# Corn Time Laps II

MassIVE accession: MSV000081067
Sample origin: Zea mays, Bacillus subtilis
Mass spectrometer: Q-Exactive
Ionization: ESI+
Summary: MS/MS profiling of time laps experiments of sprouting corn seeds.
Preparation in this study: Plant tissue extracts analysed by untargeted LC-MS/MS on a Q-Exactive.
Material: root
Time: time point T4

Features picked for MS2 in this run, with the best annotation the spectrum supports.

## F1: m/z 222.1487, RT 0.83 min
91.054	2	C7H7+
110.071	1
117.070	2	C9H9+
119.049	2	C8H7O+
120.081	5	C8H10N+
121.065	2	C8H9O+
144.081	23	C10H10N+ loss of C3H10O2
164.107	2	C10H14NO+ loss of C3H6O
176.107	10	C11H14NO+ loss of C2H6O
222.149	100	C13H20NO2+ (precursor)
What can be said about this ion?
Composition C13H20NO2+; not identified further. Estimated probability 0.98.

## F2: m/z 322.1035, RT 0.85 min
84.045	30	C4H6NO+
85.029	12	C4H5O2+
102.055	9	C4H8NO2+
129.066	5	C5H9N2O2+
130.050	100	C5H8NO3+
150.056	2
166.050	9	C8H8NO3+
193.061	36	C9H9N2O3+
245.250	3
322.102	16	C14H16N3O6+ (precursor)
What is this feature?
Composition C14H16N3O6+; not identified further. Class: Carboxylic acids and derivatives. Estimated probability 1.00.

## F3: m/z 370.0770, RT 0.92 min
87.008	2
95.013	5	C5H3O2+
110.060	29	C6H8NO+
138.055	100	C7H8NO2+
141.018	3
166.050	84	C8H8NO3+
178.050	8	C9H8NO3+
206.044	2
234.040	3
352.067	6	C15H14NO9+ loss of H2O
What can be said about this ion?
Composition C15H16NO10+; not identified further. Estimated probability 0.97.

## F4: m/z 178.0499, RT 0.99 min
88.021	1
91.054	2
95.049	8	C6H7O+ loss of C3HNO2
119.049	7	C8H7O+ loss of CHNO2
122.060	10	C7H8NO+ loss of C2O2
135.031	9
141.055	3
150.055	100	C8H8NO2+ loss of CO
178.050	36	C9H8NO3+ (precursor)
Identity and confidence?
Composition C9H8NO3+; not identified further. Estimated probability 1.00.

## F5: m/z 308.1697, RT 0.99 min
76.022	12
86.097	19	C5H12N+
102.055	16
146.117	32	C7H16NO2+
162.022	12
224.128	15	C12H18NO3+ loss of CH8O4
230.139	15	C11H20NO4+ loss of C2H6O3
272.149	100	C13H22NO5+ loss of 2 H2O
290.159	84	C13H24NO6+ loss of H2O
308.167	35	C13H26NO7+ (precursor)
What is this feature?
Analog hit: a known compound | CC(C)CC(NC(C=O)C(O)C(O)C(O)CO)C(=O)O | [M+H]+ | delta +14.0157 | +CH2. That gives C13H25NO7 ([M+H]+). Treat the relationship as a lead only.

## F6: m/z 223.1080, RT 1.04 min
83.957	1
99.044	2
120.081	100	C8H10N+ phenylalanine immonium
131.050	2	C9H7O+ loss of C2H8N2O2
149.060	1	C9H9O2+ from *C(Cc1ccccc1)C(=O)O
150.056	2
166.086	60	C9H12NO2+ from *NC(Cc1ccccc1)C(=O)O
177.102	20	C10H13N2O+ loss of CH2O2
196.232	1
223.108	1	C11H15N2O3+ (precursor)
What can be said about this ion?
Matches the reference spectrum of Glycyl-L-phenylalanine. Formula C11H14N2O3, ion [M+H]+, structure NCC(=O)NC(Cc1ccccc1)C(=O)O. (Organic acids and derivatives / Carboxylic acids and derivatives)

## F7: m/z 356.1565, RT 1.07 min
81.034	18	C5H5O+
85.028	71	C4H5O2+
87.008	31	C3H3O3+
97.028	19	C5H5O2+
105.018	76	C3H5O4+
109.029	26	C6H5O2+
127.039	100	C6H7O3+
166.050	15	C8H8NO3+
231.049	27
303.107	40	C13H19O8+ loss of 2 H2O + NH3
Identity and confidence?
C13H26NO10+; most likely C13H22O10 as [M+NH4]+. No structure assigned. Estimated probability 0.99.

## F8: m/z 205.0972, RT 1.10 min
118.065	10	C8H8N+ loss of C3H5NO2
132.081	5	C9H10N+ loss of C2H3NO2
142.065	1	C10H8N+ loss of CH5NO2
143.073	1
144.081	13	C10H10N+ loss of CH3NO2
146.060	79	C9H8NO+ loss of C2H5NO
159.092	8	C10H11N2+ loss of CH2O2
170.060	4	C11H8NO+ loss of H2O + NH3
188.070	100	C11H10NO2+ loss of NH3
205.097	1	C11H13N2O2+ (precursor)
Annotation?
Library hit: Tryptophan; C11H12N2O2; [M+H]+; c1ccc2[nH]cc(CC(N)C(=O)O)c2c1. The spectrum does not separate it from O=C(O)CNCc1c[nH]c2ccccc12. Belongs to Indoles and derivatives.

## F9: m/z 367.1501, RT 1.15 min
144.081	27	C10H10N+
146.060	28	C9H8NO+
156.081	28	C11H10N+
188.071	71	C11H10NO2+
229.097	100	C13H13N2O2+
258.112	17	C15H16NO3+
276.123	21	C15H18NO4+ loss of C2H5NO3
331.129	18
332.113	48	C17H18NO6+ loss of H2O + NH3
349.140	47
What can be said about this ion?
Level 3: C17H22N2O7 | [M+H]+ | 1-beta-D-Glucopyranosyl-L-tryptophan or isomer | NC(Cc1cn(C2OC(CO)C(O)C(O)C2O)c2ccccc12)C(=O)O. (Nucleosides, nucleotides, and analogues > Nucleoside and nucleotide analogues)

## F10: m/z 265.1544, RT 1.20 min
89.107	11	C4H13N2+ from *NCCCCN
98.975	2
115.086	1
117.034	2
145.028	24	C9H5O2+
158.997	2
166.050	11	C8H8NO3+ loss of C6H13N
177.055	100	C10H9O3+ feruloyl acylium
248.128	6	C14H18NO3+ loss of NH3
265.154	11	C14H21N2O3+ (precursor)
Identity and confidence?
Feruloylputrescine, COc1cc(C=CC(=O)NCCCCN)ccc1O; C14H20N2O3, [M+H]+. No standard was run. Class: Cinnamic acids and derivatives. Estimated probability 0.98.
Possible structures for C14H20N2O3 [M+H]+ (probability): Feruloylputrescine, COc1cc(C=CC(=O)NCCCCN)ccc1O, p=0.98; none of these, p=0.02

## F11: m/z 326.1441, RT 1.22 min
85.028	58	C4H5O2+
87.008	30	C3H3O3+
97.029	27	C5H5O2+
99.044	11	C5H7O2+
105.018	100	C3H5O4+
109.028	17	C6H5O2+
127.039	71	C6H7O3+
145.049	28	C6H9O4+
159.028	12	C6H7O5+
231.050	20	C9H11O7+ loss of C3H13NO2
What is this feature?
C12H24NO9+; most likely C12H20O9 as [M+NH4]+. No structure assigned. Class: Organooxygen compounds. Estimated probability 0.99.
Possible structures for C12H20O9 [M+NH4]+ (probability): CC(C)OC1OC(COC(=O)CC(=O)O)C(O)C(O)C1O (in silico), p=0.15; CCCOC1OC(COC(=O)CC(=O)O)C(O)C(O)C1O (in silico), p=0.07; none of these, p=0.78

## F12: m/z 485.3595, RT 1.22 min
102.091	73	C5H12NO+
128.107	4	C7H14NO+
184.170	50	C11H22NO+
202.108	4	C9H16NO4+
302.196	10	C15H28NO5+
378.801	3
385.270	5	C20H37N2O5+
393.097	3
398.003	3
485.359	100	C26H49N2O6+ (precursor)
Which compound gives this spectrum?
C26H49N2O6+; most likely C26H48N2O6 as [M+H]+. No structure assigned. Class: Piperidines. Estimated probability 0.98.
Possible structures for C26H48N2O6 [M+H]+ (probability): CC1(C)CC(OC(=O)CCC(=O)OC2CC(C)(C)N(CCO)C(C)(C)C2)CC(C)(C)N1CCO, p=0.49; CCON1C(C)(C)CC(OC(=O)CCC(=O)OC2CC(C)(C)N(OCC)C(C)(C)C2)CC1(C)C, p=0.05; none of these, p=0.46

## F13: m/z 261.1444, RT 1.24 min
84.045	33	C4H6NO+
86.060	2	C4H8NO+
86.097	100	C5H12N+
130.050	16	C5H8NO3+
132.102	69	C6H14NO2+
142.050	4	C6H8NO3+
169.086	2	C9H13O3+ loss of C2H8N2O2
198.112	17	C10H16NO3+ loss of CH5NO2
244.118	17	C11H18NO5+ loss of NH3
261.145	18	C11H21N2O5+ (precursor)
Which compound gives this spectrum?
[M+H]+ of gamma-Glutamylleucine (C11H20N2O5); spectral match. CC(C)CC(N=C(O)CCC(N)C(=O)O)C(=O)O No standard was run, so an isomer is possible. Compound class: Carboxylic acids and derivatives.

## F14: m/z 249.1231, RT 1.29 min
82.065	51	C5H8N+
125.060	4
138.055	2
150.055	4	C8H8NO2+ loss of C5H9NO
152.071	100	C8H10NO2+ loss of C5H7NO
190.086	18	C11H12NO2+ loss of C2H5NO
192.102	57	C11H14NO2+ loss of C2H3NO
204.102	12	C12H14NO2+ loss of CH3NO
221.129	64	C12H17N2O2+ loss of CO
249.123	95	C13H17N2O3+ (precursor)
Which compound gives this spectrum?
C13H17N2O3+; most likely C13H16N2O3 as [M+H]+. No structure assigned. Estimated probability 0.76.

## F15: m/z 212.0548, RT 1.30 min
95.049	2
110.060	3
138.055	5	C7H8NO2+ loss of C2H2O3
151.026	17	C7H5NO3+•
164.034	19	C8H6NO3+ loss of CH4O2
166.050	60	C8H8NO3+ loss of CH2O2
169.036	2
176.034	3
179.021	20	C8H5NO4+•
194.045	100	C9H8NO4+ loss of H2O
Identity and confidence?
Composition C9H10NO5+; not identified further. Class: Benzoxazines. Estimated probability 1.00.

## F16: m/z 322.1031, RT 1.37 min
84.044	32	C4H6NO+
85.028	10	C4H5O2+
101.071	5	C4H9N2O+
102.055	8	C4H8NO2+
129.066	8	C5H9N2O2+
130.050	100	C5H8NO3+
150.055	4
166.050	7	C8H8NO3+
193.061	33	C9H9N2O3+
322.103	13	C14H16N3O6+ (precursor)
What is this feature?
Composition C14H16N3O6+; not identified further. Class: Carboxylic acids and derivatives. Estimated probability 1.00.

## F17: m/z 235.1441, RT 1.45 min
89.107	9	C4H13N2+
91.054	1	C7H7+
115.086	1
119.049	4	C8H7O+
147.044	100	C9H7O2+ loss of C4H12N2
218.118	21	C13H16NO2+ loss of NH3
235.144	19	C13H19N2O2+ (precursor)
Which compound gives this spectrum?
[M+H]+ of C13H18N2O2. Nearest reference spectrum Coumaroyl putrescin, NCCCCNC(=O)C=Cc1ccc(O)cc1; the fit is partial, so an isomer is as likely. Compound class: Phenylpropanoids and polyketides > Cinnamic acids and derivatives.

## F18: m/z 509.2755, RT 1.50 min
84.081	6	C5H10N+
112.112	29	C7H14N+
129.139	36	C7H17N2+
155.118	3	C8H15N2O+
307.059	6	C18H11O5+
364.118	28	C21H18NO5+
366.133	2	C21H20NO5+
435.192	15	C25H27N2O5+ loss of C3H10N2
492.250	10	C28H34N3O5+ loss of NH3
509.276	100	C28H37N4O5+ (precursor)
What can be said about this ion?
C28H37N4O5+; most likely C28H36N4O5 as [M+H]+. No structure assigned. Estimated probability 0.98.

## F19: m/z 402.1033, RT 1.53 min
130.050	4	C5H8NO3+
138.090	4	C8H12NO+
154.050	73	C7H8NO3+
164.070	5	C9H10NO2+
210.076	17	C10H12NO4+
228.087	100	C10H14NO5+
270.098	5	C12H16NO6+
360.915	4
384.091	8	C16H18NO10+ loss of H2O
402.101	37	C16H20NO11+ (precursor)
Annotation?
Formula only (level 4): ion C16H20NO11+; adduct uncertain.

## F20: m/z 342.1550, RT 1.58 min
97.029	14	C5H5O2+
120.081	43	C8H10N+
132.081	12	C9H10N+
180.102	52	C10H14NO2+
192.102	12	C11H14NO2+
246.113	13	C14H16NO3+ loss of C2H8O4
258.112	18	C15H16NO3+ loss of CH8O4
264.123	16	C14H18NO4+ loss of C2H6O3
306.133	100	C16H20NO5+ loss of 2 H2O
324.144	89	C16H22NO6+ loss of H2O
What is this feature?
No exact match. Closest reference: a known compound, O=CC(NC(Cc1ccccc1)C(=O)O)C(O)C(O)C(O)CO ([M+H]+ 328.1391), shifted by +14.0157 (+CH2). Likely C16H23NO7, observed as [M+H]+. Treat the relationship as a lead only.

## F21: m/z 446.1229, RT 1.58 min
84.044	4	C4H6NO+
129.066	5	C5H9N2O2+
130.050	8	C5H8NO3+
143.016	5	C6H7O2S+
171.011	100	C7H7O3S+
179.016	14	C9H7O2S+
197.027	15	C9H9O3S+
300.053	9	C12H14NO6S+
317.080	11	C12H17N2O6S+
371.091	9	C15H19N2O7S+ loss of C2H5NO2
Annotation?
C17H24N3O9S+; most likely C17H23N3O9S as [M+H]+. No structure assigned. Class: Carboxylic acids and derivatives. Estimated probability 1.00.
Possible structures for C17H23N3O9S [M+H]+ (probability): COc1cc(O)cc(SCC(NC(=O)CCC(N)C(=O)O)C(=O)NCC(=O)O)c1O, p=0.07; Cc1c(O)cc(O)c(O)c1SCC(NC(=O)CCC(N)C(=O)O)C(=O)NCC(=O)O (in silico), p=0.04; Cc1cc(O)c(O)c(O)c1SCC(NC(=O)CCC(N)C(=O)O)C(=O)NCC(=O)O (in silico), p=0.04; Cc1c(SCC(NC(=O)CCC(N)C(=O)O)C(=O)NCC(=O)O)cc(O)c(O)c1O (in silico), p=0.03; none of these, p=0.82

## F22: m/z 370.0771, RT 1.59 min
87.008	4	C3H3O3+
95.013	7	C5H3O2+
110.060	28	C6H8NO+
138.055	100	C7H8NO2+
141.018	3
162.055	9	C9H8NO2+
166.050	63	C8H8NO3+
178.050	9	C9H8NO3+
190.050	3
208.060	4	C10H10NO4+
What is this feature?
Composition C15H16NO10+; not identified further. Estimated probability 0.97.

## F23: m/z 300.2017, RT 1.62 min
89.060	100	C4H9O2+ from *CCOCCO
116.071	4
133.086	61	C6H13O3+ from *CCOCCOCCO
138.128	2
177.112	17
195.123	4
239.149	4
283.175	52	C12H27O7+ loss of NH3
Annotation?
Hexaethylene glycol, OCCOCCOCCOCCOCCOCCO; C12H26O7, [M+NH4]+. No standard was run. Class: Organooxygen compounds. Estimated probability 0.95.
Possible structures for C12H26O7 [M+NH4]+ (probability): Hexaethylene glycol, OCCOCCOCCOCCOCCOCCO, p=0.95; none of these, p=0.05

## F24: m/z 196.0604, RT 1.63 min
123.044	8	C7H7O2+ loss of C2H3NO2
136.039	12	C7H6NO2+ loss of C2H4O2
137.047	24	C7H7NO2+•
139.063	9	C7H9NO2+•
140.071	14	C7H10NO2+ loss of C2O2
150.055	18	C8H8NO2+ loss of CH2O2
153.054	10	C8H9O3+ loss of HNCO
178.050	22	C9H8NO3+ loss of H2O
181.037	20	C8H7NO4+•
196.060	100	C9H10NO4+ (precursor)
Which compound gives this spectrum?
Composition C9H10NO4+; not identified further. Estimated probability 1.00.

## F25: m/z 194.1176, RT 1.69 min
95.049	2
107.049	3	C7H7O+ loss of C4H9NO
110.060	4	C6H8NO+ loss of C5H8O
121.065	1
122.060	1
135.044	49	C8H7O2+ loss of C3H9N
138.055	1
166.050	11
170.973	2
194.117	100	C11H16NO2+ (precursor)
What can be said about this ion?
Composition C11H16NO2+; not identified further. Estimated probability 0.99.

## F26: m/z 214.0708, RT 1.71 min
95.049	8	C6H7O+
122.060	16	C7H8NO+ loss of C2H4O4
123.044	30	C7H7O2+ loss of C2H5NO3
139.063	50	C7H9NO2+•
140.071	100	C7H10NO2+ loss of C2H2O3
150.055	24	C8H8NO2+ loss of CH2O2 + H2O
168.065	17	C8H10NO3+ loss of CH2O2
168.102	5
178.050	46	C9H8NO3+ loss of 2 H2O
196.060	42	C9H10NO4+ loss of H2O
Identity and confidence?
C9H12NO5+; most likely C9H11NO5 as [M+H]+. No structure assigned. Estimated probability 1.00.

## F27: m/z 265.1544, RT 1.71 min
89.107	4	C4H13N2+ from *NCCCCN
115.087	2
117.033	2
145.028	20	C9H5O2+
177.055	100	C10H9O3+ feruloyl acylium
219.149	6	C13H19N2O+ loss of CH2O2
248.128	8	C14H18NO3+ loss of NH3
265.154	29	C14H21N2O3+ (precursor)
What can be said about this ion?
Feruloylputrescine, COc1cc(C=CC(=O)NCCCCN)ccc1O; C14H20N2O3, [M+H]+. No standard was run. Class: Cinnamic acids and derivatives. Estimated probability 0.99.
Possible structures for C14H20N2O3 [M+H]+ (probability): Feruloylputrescine, COc1cc(C=CC(=O)NCCCCN)ccc1O, p=0.99; none of these, p=0.01

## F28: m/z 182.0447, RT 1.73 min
80.050	25	C5H6N+
108.044	5	C6H6NO+ loss of C2H2O3
111.044	1
136.039	21	C7H6NO2+ loss of CH2O2
164.034	100	C8H6NO3+ loss of H2O
Best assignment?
C8H8NO4+; most likely C8H7NO4 as [M+H]+. No structure assigned. Estimated probability 1.00.
Possible structures for C8H7NO4 [M+H]+ (probability): 4-aminophthalic acid, Nc1ccc(C(=O)O)c(C(=O)O)c1, p=0.15; DIBOA, O=C1C(O)Oc2ccccc2N1O, p=0.14; none of these, p=0.71

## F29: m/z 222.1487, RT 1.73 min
109.101	3	C8H13+
114.055	16	C5H8NO2+
119.049	3	C8H7O+
122.096	21	C8H12N+
163.039	2
163.076	6	C10H11O2+ loss of C3H9N
176.071	3
176.144	6	C12H18N+ loss of CH2O2
204.139	3	C13H18NO+ loss of H2O
222.149	100	C13H20NO2+ (precursor)
Annotation?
Composition C13H20NO2+; not identified further. Estimated probability 0.93.

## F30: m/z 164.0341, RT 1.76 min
80.050	69	C5H6N+ loss of C3O3
92.049	2
108.044	9	C6H6NO+ loss of C2O2
111.044	3
119.037	1
136.039	43	C7H6NO2+ loss of CO
164.034	100	C8H6NO3+ (precursor)
What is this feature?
Composition C8H6NO3+; not identified further. Estimated probability 1.00.

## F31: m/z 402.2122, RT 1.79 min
81.070	7	C6H9+
84.081	5	C5H10N+
99.044	2
102.091	3
123.117	24	C9H15+
145.049	22	C6H9O4+
162.076	5	C6H12NO4+
202.107	100	C9H16NO4+
228.123	4
402.212	55	C19H32NO8+ (precursor)
Annotation?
C19H32NO8+; most likely C19H31NO8 as [M+H]+. No structure assigned. Class: Carboxylic acids and derivatives. Estimated probability 0.98.
Possible structures for C19H31NO8 [M+H]+ (probability): CC1(C)CC(OC(=O)CCC(=O)O)CC(C)(C)N1CCOC(=O)CCC(=O)O (in silico), p=0.22; none of these, p=0.78

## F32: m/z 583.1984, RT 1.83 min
85.029	6	C4H5O2+
97.028	2
127.039	2
137.047	4
145.049	4	C6H9O4+
153.054	5	C8H9O3+
181.037	11	C8H7NO4+•
196.060	59	C9H10NO4+
224.055	100	C10H10NO5+
242.066	35	C10H12NO6+
Annotation?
C22H35N2O16+; most likely C22H31NO16 as [M+NH4]+. No structure assigned. Estimated probability 0.99.

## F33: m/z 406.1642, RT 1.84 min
84.045	7	C4H6NO+
98.096	10	C6H12N+
116.016	8	C4H6NOS+
156.084	19	C8H14NS+
156.102	15	C8H14NO2+
157.068	10	C8H13OS+
162.022	22	C5H8NO3S+
174.095	10	C8H16NOS+
216.069	7	C9H14NO3S+
259.111	100	C11H19N2O3S+
What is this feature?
C16H28N3O7S+; most likely C16H27N3O7S as [M+H]+. No structure assigned. Class: Carboxylic acids and derivatives. Estimated probability 0.93.
Possible structures for C16H27N3O7S [M+H]+ (probability): CCCC(CC=O)SCC(NC(=O)CCC(N)C(=O)O)C(=O)NCC(=O)O, p=0.37; none of these, p=0.63

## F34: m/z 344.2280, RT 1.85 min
87.044	3
89.060	100	C4H9O2+ from *CCOCCO
133.086	76	C6H13O3+ from *CCOCCOCCO
147.044	5	C9H7O2+
165.055	3
177.112	18	C8H17O4+ from *CCOCCOCCOCCO
221.138	3
239.149	3
283.175	4
327.201	38	C14H31O8+ loss of NH3
Identity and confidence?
heptaethylene glycol, OCCOCCOCCOCCOCCOCCOCCO; C14H30O8, [M+NH4]+. No standard was run. Class: Organooxygen compounds. Estimated probability 0.96.
Possible structures for C14H30O8 [M+NH4]+ (probability): heptaethylene glycol, OCCOCCOCCOCCOCCOCCOCCO, p=0.96; none of these, p=0.04

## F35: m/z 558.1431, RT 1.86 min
185.043	2
201.037	2
203.052	3
251.018	2
259.078	4	C9H16NaO7+
305.084	2
347.095	100	C12H20NaO10+
365.105	35	C12H22NaO11+
393.100	21	C13H22NaO12+
558.143	11	C21H29NNaO15+ (precursor)
What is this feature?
C21H29NNaO15+; most likely C21H29NO15 as [M+Na]+. No structure assigned. Estimated probability 0.97.
Possible structures for C21H29NO15 [M+Na]+ (probability): COc1ccc2c(c1)OC(OC1OC(COC3OC(CO)C(O)C(O)C3O)C(O)C(O)C1O)C(=O)N2O (in silico), p=0.07; COc1ccc2c(c1)OC(OC1OC(CO)C(OC3OC(CO)C(O)C(O)C3O)C(O)C1O)C(=O)N2O (in silico), p=0.05; none of these, p=0.88

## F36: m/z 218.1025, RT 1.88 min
86.096	14	C5H12N+
87.008	2
87.044	2
104.034	52	C3H6NO3+
112.076	6	C6H10NO+
116.034	11	C4H6NO3+
130.086	3
154.086	12	C8H12NO2+ loss of CH2O2 + H2O
158.081	2
172.097	100	C8H14NO3+ loss of CH2O2
Identity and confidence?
C9H16NO5+; most likely C9H15NO5 as [M+H]+. No structure assigned. Class: Carboxylic acids and derivatives. Estimated probability 1.00.
Possible structures for C9H15NO5 [M+H]+ (probability): 2-[(2-carboxyacetyl)amino]-3-methylpentanoic acid, CCC(C)C(NC(=O)CC(=O)O)C(=O)O (in silico), p=0.12; 2-[(2-carboxyacetyl)amino]-4-methylpentanoic acid, CC(C)CC(NC(=O)CC(=O)O)C(=O)O (in silico), p=0.03; none of these, p=0.85

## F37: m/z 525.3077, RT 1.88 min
98.096	8	C6H12N+
112.112	18	C7H14N+
129.138	30	C7H17N2+
155.118	20	C8H15N2O+
177.054	58	C10H9O3+
204.102	20	C12H14NO2+
214.191	8	C11H24N3O+
275.175	8	C16H23N2O2+
405.249	8	C21H33N4O4+
525.307	100	C29H41N4O5+ (precursor)
Identity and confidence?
C29H41N4O5+; most likely C29H40N4O5 as [M+H]+. No structure assigned. Estimated probability 0.98.
Possible structures for C29H40N4O5 [M+H]+ (probability): COc1cc(C=CC(=O)N(CCCNCCCCNCCCN)C(=O)C=Cc2ccc(O)cc2)ccc1O, p=0.16; COc1cc(C=CC(=O)N2CCCCNCCCNC(c3ccc(O)cc3)CC(=O)NCCC2)ccc1O (in silico), p=0.09; none of these, p=0.75

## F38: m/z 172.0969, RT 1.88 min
84.081	6	C5H10N+ loss of C3H4O3
86.097	47	C5H12N+ loss of C3H2O3
87.044	51	C4H7O2+ loss of C4H7NO
104.034	100	C3H6NO3+ loss of C5H8
112.076	25	C6H10NO+ loss of C2H4O2
116.034	20	C4H6NO3+ loss of C4H8
130.966	6
148.977	17
154.086	19	C8H12NO2+ loss of H2O
172.097	69	C8H14NO3+ (precursor)
Which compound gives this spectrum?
Composition C8H14NO3+; not identified further. Possibly formed in the source. Estimated probability 0.99.
